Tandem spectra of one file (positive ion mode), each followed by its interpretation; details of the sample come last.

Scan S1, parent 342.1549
# TALL
110.070 [C5H8N3+] 111.074
# MEDIUM
73.046 91.057 111.068
# SHORT
83.060 [C4H7N2+] 93.054 [C3H9O3+] 156.076 297.153 325.148 326.983
Annotation: Ion formula C17H20N5O3+; adduct and structure open. Eluted at 5.5 min.

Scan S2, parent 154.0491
# TALL
126.054 [C6H8NO2+ (loss of CO)] 154.049 [C7H8NO3+ (precursor)]
# MEDIUM
80.049 [C5H6N+ (loss of C2H2O3)] 82.064 [C5H8N+ (loss of C2O3)] 108.044 [C6H6NO+ (loss of CH2O2)] 108.080 110.059 [C6H8NO+ (loss of CO2)] 126.091
# SHORT
53.038 [C4H5+ (loss of C3H3NO3)] 55.054 [C4H7+ (loss of C3HNO3)] 56.964 59.940 71.951 83.072 84.959 85.962 94.065 112.075 122.060 136.038 [C7H6NO2+ (loss of H2O)] 136.075 140.034 [C6H6NO3+ (loss of CH2)]
Annotation: Ion formula C7H8NO3+; adduct and structure open. Eluted at 5.5 min.

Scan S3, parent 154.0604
# TALL
112.050 [C4H6N3O+ (loss of C2H2O)]
# MEDIUM
95.023 [C4H3N2O+ (loss of C2H5NO)] 108.080 126.054
# SHORT
80.049 83.072 84.959 85.962 94.064 108.043 110.059 126.090 136.038 136.075
Annotation: Ion C6H8N3O2+, likely [M+H]+ of C6H7N3O2; structure open. Eluted at 5.6 min.
Possible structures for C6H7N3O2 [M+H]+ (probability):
  N-(2-oxo-1H-pyrimidin-6-yl)acetamide, CC(=O)Nc1ccnc(=O)[nH]1 40%
  not listed 60%

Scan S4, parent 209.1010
# TALL
56.964 59.049 [C3H7O+ (loss of C5H10O5)] 84.959 87.043 [C4H7O2+ (loss of C4H10O4)] 89.059 [C4H9O2+ (loss of C4H8O4)] 103.038 [C4H7O3+ (loss of C4H10O3)] 149.011 166.945 184.956
# MEDIUM
55.054 [C4H7+ (loss of C4H10O6)] 67.054 [C5H7+ (loss of C3H10O6)] 69.069 [C5H9+ (loss of C3H8O6)] 77.059 [C3H9O2+ (loss of C5H8O4)] 79.054 [C6H7+ (loss of C2H10O6)] 81.069 [C6H9+ (loss of C2H8O6)] 93.069 [C7H9+ (loss of CH8O6)] 95.085 [C7H11+ (loss of CH6O6)] 103.075 [C5H11O2+ (loss of C3H6O4)] 107.085 131.001 180.960 198.970
Annotation: Ion formula C8H17O6+; adduct and structure open. Eluted at 5.8 min.

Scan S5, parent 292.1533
# TALL
179.069 [C10H11O3+ (loss of C6H11NO)] 183.079 [C13H11O+ (loss of C3H11NO3)] 274.142 [C16H20NO3+ (loss of H2O)] 292.154 [C16H22NO4+ (precursor)]
# MEDIUM
72.044 [C3H6NO+] 84.959 85.028 [C4H5O2+] 93.069 [C7H9+ (loss of C9H13NO4)] 96.080 [C6H10N+ (loss of C10H12O4)] 131.049 [C9H7O+ (loss of C7H15NO3)] 137.059 [C8H9O2+ (loss of C8H13NO2)] 151.074 [C9H11O2+ (loss of C7H11NO2)] 203.106 215.105 [C14H15O2+ (loss of C2H7NO2)] 246.147 [C15H20NO2+ (loss of CH2O2)]
# SHORT
86.031 87.032 103.027 119.048 [C8H7O+ (loss of C8H15NO3)] 130.057 163.075 [C10H11O2+ (loss of C6H11NO2)] 242.115
Annotation: Ion C16H22NO4+, likely [M+H]+ of C16H21NO4; structure open. Eluted at 6.0 min.

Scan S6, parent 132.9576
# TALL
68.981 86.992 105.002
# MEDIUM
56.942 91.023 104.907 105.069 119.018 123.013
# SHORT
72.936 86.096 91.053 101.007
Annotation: Unassigned. Eluted at 6.3 min.

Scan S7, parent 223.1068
# TALL
120.080 [C8H10N+ phenylalanine immonium]
# MEDIUM
166.085 [C9H12NO2+ (piece *NC(Cc1ccccc1)C(=O)O)]
Annotation: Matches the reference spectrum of Glycyl-L-phenylalanine. Formula C11H14N2O3, ion [M+H]+, structure c1cccc(CC(NC(=O)CN)C(=O)O)c1. Eluted at 6.4 min.

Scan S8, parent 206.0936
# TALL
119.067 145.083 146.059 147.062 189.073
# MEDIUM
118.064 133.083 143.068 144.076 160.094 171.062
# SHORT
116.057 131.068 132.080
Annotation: Not annotated. Eluted at 6.5 min.

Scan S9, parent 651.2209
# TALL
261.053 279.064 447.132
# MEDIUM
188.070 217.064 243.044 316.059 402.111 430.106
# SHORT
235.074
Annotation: Unknown. Eluted at 6.5 min.

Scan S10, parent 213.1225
# TALL
135.091 [C8H11N2+ (loss of C2H6O3)] 147.091 [C9H11N2+ (loss of CH6O3)] 149.106 [C9H13N2+ (loss of CH2O2 + H2O)] 177.101 [C10H13N2O+ (loss of 2 H2O)] 195.112 [C10H15N2O2+ (loss of H2O)] 213.123 [C10H17N2O3+ (precursor)]
# MEDIUM
55.054 [C4H7+ (loss of C6H10N2O3)] 56.964 61.028 [C2H5O2+ (loss of C8H12N2O)] 69.069 [C5H9+ (loss of C5H8N2O3)] 80.049 [C5H6N+ (loss of C5H11NO3)] 84.959 107.085 [C8H11+ (loss of C2H6N2O3)] 122.083 123.091 [C7H11N2+ (loss of C3H6O3)] 129.069 139.086 [C7H11N2O+ (loss of C3H6O2)] 151.086 [C8H11N2O+ (loss of C2H6O2)] 159.091 [C10H11N2+ (loss of 3 H2O)] 165.102 [C9H13N2O+ (loss of CH4O2)] 166.944 185.029
Annotation: Ion formula C10H17N2O3+; adduct and structure open. Class: Diazines. Eluted at 6.6 min.

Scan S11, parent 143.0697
# TALL
69.033 [C4H5O+ (loss of C3H6O2)] 115.053 143.071
# MEDIUM
55.017 [C3H3O+ (loss of C4H8O2)] 55.054 [C4H7+ (loss of C3H4O3)] 56.964 83.048 [C5H7O+ (loss of C2H4O2)] 90.046 [C7H6+•] 97.028 [C5H5O2+ (loss of C2H6O)] 111.043 [C6H7O2+ (loss of CH4O)] 116.061 117.056 125.022 128.061 128.985
# SHORT
53.038 [C4H5+ (loss of C3H6O3)] 68.997 [C3HO2+ (loss of C4H10O)] 92.949 97.064 [C6H9O+ (loss of CH2O2)] 110.974 125.058 [C7H9O2+ (loss of H2O)] 128.047
Annotation: Ion C7H11O3+, likely [M+H]+ of C7H10O3; structure open. Eluted at 6.8 min.
Possible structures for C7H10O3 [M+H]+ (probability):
  2-ethyl-3-methoxy-2H-furan-5-one, CCC1OC(=O)C=C1OC 11%
  2,3-dimethoxycyclopent-2-en-1-one, COC1=C(OC)C(=O)CC1 9%
  mesifurane, COC1=C(C)OC(C)C1=O 4%
  not listed 76%

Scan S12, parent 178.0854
# TALL
118.064 [C8H8N+ (loss of C2H4O2)] 132.080 [C9H10N+ (loss of CH2O2)]
# MEDIUM
56.964 130.064 178.085 [C10H12NO2+ (precursor)]
# SHORT
55.934 84.959 91.053 [C7H7+ (loss of C3H5NO2)] 105.069 [C8H9+ (loss of C2H3NO2)] 117.057 150.090
Annotation: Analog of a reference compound (CC(=O)N1CCc2ccccc2C1CC(=O)O); mass difference -56.0262, -C3H4O. (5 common, 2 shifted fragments) Likely C10H11NO2, observed as [M+H]+. The formula is firmer than the structure. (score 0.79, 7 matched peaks). Eluted at 6.8 min.

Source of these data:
Organism or sample type: Homo sapiens
Mass spectrometer: Orbitrap Fusion Lumos
Sample metadata: group: suite 2 material A; extract: cold ethanol protein precipitation; method: C18 HSS T3, positive mode; material: plasma (NIST RM 8231 suite)
Dataset: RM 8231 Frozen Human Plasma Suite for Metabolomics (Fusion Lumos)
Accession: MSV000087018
